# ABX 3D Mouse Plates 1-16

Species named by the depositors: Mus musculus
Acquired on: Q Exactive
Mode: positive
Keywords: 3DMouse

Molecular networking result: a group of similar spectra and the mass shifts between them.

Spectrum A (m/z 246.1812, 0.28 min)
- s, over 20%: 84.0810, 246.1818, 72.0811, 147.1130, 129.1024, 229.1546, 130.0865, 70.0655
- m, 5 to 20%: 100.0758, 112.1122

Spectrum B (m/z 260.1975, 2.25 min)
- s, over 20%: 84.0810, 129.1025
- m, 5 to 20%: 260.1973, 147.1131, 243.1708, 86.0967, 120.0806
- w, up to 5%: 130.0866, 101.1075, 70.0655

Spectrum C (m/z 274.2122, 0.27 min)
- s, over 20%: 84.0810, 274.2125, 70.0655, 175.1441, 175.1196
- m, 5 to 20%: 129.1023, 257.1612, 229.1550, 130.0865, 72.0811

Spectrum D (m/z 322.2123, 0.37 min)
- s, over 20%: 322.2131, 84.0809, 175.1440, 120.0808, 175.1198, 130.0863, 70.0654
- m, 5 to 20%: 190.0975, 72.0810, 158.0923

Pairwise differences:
B = A +CH2 (14.0163)
C = A +C2H4 (28.0309)
D = C +C4 (48.0002)

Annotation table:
B: C12H25N3O3, seen as [M+H]+. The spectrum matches H-Lys-Leu-OH, CC(C)CC(NC(=O)C(N)CCCCN)C(=O)O (MSI level 2). The spectrum does not separate it from Lysyl-Isoleucine (CCC(C)C(NC(=O)C(N)CCCCN)C(=O)O).
A: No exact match. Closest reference: H-Lys-Leu-OH, CC(C)CC(NC(=O)C(N)CCCCN)C(=O)O ([M+H]+ 260.1969), shifted by -14.0157 (-CH2). Ion C11H24N3O3+, neutral C11H23N3O3. The link is tentative.
C: analog of A with +C2H4: C13H27N3O3 as [M+H]+ (level 3).
D: C17H28N3O3+; most likely C17H27N3O3 as [M+H]+. No structure assigned.
